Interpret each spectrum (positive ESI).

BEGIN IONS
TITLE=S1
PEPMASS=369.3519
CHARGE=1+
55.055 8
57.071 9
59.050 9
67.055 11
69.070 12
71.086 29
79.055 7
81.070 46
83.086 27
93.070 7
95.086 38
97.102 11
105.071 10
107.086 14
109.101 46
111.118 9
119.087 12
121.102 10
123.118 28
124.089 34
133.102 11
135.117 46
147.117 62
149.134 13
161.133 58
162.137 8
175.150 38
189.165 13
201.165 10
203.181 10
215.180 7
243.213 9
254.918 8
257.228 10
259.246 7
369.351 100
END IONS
The ion is C27H45+. Estimated probability 1.00. Retention 3.3 min.

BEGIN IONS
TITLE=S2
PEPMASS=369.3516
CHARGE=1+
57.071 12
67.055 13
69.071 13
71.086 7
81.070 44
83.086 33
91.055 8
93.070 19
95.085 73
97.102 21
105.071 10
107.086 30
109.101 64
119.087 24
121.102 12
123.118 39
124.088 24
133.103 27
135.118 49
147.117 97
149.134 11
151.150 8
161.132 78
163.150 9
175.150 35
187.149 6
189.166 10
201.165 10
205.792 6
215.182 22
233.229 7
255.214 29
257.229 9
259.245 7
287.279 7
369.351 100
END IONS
The ion is C27H45+. Likely class: Steroids and steroid derivatives. Estimated probability 1.00. Retention 3.8 min.

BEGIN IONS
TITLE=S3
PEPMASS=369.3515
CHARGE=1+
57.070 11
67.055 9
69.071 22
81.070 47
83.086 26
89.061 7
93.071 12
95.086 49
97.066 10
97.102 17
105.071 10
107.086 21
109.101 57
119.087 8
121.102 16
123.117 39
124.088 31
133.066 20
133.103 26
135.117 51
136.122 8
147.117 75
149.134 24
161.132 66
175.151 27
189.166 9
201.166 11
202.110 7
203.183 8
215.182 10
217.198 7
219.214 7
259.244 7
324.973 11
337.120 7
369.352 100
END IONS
The ion is C27H45+. Estimated probability 1.00. Retention 3.5 min.

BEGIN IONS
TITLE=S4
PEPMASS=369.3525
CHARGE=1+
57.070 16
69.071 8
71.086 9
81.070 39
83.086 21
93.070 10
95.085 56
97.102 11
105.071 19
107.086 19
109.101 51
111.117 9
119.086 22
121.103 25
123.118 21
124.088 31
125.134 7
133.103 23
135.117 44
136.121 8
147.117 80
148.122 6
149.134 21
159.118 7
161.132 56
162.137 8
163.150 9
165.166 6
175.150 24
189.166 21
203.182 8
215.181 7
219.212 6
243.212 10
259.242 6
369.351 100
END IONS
The ion is C27H45+. Estimated probability 1.00. Retention 4.0 min.

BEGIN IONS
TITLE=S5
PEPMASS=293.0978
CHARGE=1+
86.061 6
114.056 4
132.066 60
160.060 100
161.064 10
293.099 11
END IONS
[M+H]+ of EDTA (C10H16N2O8); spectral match. O=C(O)CN(CCN(CC(=O)O)CC(=O)O)CC(=O)O. Compound class: Organic acids and derivatives > Carboxylic acids and derivatives. Retention 3.8 min.

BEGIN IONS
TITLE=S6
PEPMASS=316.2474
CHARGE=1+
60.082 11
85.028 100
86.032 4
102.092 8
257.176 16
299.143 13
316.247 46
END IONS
[M+H]+ of CAR 10:0, C17H33NO4; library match, given at the level the spectrum supports. Compound class: acylcarnitine. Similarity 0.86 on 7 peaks. Retention 3.7 min.

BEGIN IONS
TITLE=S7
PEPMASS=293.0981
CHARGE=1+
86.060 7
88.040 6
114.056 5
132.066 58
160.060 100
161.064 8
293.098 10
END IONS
[M+H]+ of EDTA (C10H16N2O8); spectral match. O=C(O)CN(CCN(CC(=O)O)CC(=O)O)CC(=O)O. Belongs to Carboxylic acids and derivatives. Retention 3.5 min.

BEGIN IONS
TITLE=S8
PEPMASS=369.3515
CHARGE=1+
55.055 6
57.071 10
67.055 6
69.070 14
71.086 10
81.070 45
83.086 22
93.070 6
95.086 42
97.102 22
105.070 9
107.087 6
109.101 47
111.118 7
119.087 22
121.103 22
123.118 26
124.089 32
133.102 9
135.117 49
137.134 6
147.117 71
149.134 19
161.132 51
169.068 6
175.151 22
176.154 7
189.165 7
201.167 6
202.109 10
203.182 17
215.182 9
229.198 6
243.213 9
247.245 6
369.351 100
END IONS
The ion is C27H45+. Likely class: Steroids and steroid derivatives. Estimated probability 1.00. Retention 3.7 min.

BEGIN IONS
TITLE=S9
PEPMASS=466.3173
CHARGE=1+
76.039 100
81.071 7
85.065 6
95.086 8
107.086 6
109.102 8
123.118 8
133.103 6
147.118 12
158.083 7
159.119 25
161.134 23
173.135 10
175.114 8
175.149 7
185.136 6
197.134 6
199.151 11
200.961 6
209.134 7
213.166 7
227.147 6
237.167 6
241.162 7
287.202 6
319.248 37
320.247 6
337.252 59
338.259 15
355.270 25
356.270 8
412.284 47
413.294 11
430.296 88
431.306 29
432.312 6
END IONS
Tentative: glycohyocholic acid (C26H43NO6, [M+H]+), CC(CCC(=O)NCC(=O)O)C1CCC2C3C(O)C(O)C4CC(O)CCC4(C)C3CCC12C, or a close isomer. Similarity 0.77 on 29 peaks. Retention 3.7 min.

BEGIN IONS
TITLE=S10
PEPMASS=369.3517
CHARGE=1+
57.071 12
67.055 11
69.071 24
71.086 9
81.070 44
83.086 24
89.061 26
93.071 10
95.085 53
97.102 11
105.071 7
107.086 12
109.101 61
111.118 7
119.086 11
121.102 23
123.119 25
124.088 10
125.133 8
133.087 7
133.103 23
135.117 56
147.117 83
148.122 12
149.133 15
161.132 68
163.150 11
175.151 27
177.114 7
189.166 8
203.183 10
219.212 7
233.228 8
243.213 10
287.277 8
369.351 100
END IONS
The ion is C27H45+. Estimated probability 1.00. Retention 2.7 min.

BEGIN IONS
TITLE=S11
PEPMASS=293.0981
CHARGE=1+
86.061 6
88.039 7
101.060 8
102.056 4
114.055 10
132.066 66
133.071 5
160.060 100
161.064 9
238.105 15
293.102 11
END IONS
Neutral formula C10H16N2O8 ([M+H]+); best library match EDTA, SMILES O=C(O)CN(CCN(CC(=O)O)CC(=O)O)CC(=O)O. Class: Organic acids and derivatives / Carboxylic acids and derivatives. Retention 3.2 min.

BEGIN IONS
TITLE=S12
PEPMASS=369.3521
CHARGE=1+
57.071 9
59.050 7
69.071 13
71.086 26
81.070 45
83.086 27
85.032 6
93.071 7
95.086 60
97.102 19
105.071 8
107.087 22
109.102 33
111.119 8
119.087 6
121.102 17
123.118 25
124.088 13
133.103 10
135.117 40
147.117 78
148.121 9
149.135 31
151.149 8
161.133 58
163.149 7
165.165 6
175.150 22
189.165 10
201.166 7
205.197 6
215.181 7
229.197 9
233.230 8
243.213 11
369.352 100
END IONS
The ion is C27H45+. Likely class: Steroids and steroid derivatives. Estimated probability 1.00. Retention 2.9 min.

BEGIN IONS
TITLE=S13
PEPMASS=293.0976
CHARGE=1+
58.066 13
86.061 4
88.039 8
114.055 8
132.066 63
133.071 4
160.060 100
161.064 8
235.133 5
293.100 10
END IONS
[M+H]+ of EDTA (C10H16N2O8); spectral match. O=C(O)CN(CCN(CC(=O)O)CC(=O)O)CC(=O)O. (Organic acids and derivatives > Carboxylic acids and derivatives). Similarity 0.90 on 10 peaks. Retention 3.4 min.

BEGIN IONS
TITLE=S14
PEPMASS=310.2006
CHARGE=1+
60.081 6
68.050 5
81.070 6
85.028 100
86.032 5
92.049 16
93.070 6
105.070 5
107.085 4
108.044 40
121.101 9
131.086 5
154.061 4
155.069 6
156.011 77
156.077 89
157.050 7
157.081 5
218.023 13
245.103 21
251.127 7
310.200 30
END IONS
Lipid: CAR 10:3 (C17H27NO4, [M+H]+). Double-bond position and branching are not determined. Retention 2.9 min.

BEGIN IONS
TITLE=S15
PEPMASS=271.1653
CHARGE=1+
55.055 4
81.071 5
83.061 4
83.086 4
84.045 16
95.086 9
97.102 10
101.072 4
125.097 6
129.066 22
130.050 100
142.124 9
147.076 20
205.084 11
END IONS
C13H23N2O4+; most likely C13H22N2O4 as [M+H]+. No structure assigned. Likely class: Carboxylic acids and derivatives. Estimated probability 0.90. Retention 2.9 min.

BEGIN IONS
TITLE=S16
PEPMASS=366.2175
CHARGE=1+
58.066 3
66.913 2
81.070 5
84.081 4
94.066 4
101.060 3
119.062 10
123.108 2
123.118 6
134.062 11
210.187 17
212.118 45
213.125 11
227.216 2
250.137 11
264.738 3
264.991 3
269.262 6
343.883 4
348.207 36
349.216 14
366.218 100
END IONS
C22H28N3O2+; most likely C22H27N3O2 as [M+H]+. No structure assigned. Estimated probability 0.71. Retention 3.7 min.
Structure candidates for C22H27N3O2 [M+H]+, most likely first: 0.18 CC(=O)CCCCCCC(=O)NC(=Nc1ccccc1)Nc1ccccc1 (in silico); 0.82 something else

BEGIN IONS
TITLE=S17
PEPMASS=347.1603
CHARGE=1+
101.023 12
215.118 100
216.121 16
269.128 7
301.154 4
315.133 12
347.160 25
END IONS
C18H23N2O5+; most likely C18H22N2O5 as [M+H]+. No structure assigned. Estimated probability 0.91. Retention 3.1 min.

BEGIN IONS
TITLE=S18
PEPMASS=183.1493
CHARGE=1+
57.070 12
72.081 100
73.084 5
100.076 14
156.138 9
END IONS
The ion is C10H19N2O+. Estimated probability 1.00. Retention 2.8 min.

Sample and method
Species: Homo sapiens
Acquired on: Q Exactive
Preparation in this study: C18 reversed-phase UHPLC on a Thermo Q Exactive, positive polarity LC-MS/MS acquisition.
Material: blood plasma
Method: C18 RP-UHPLC, positive mode, Q Exactive
Dataset: ONR HumanStudy
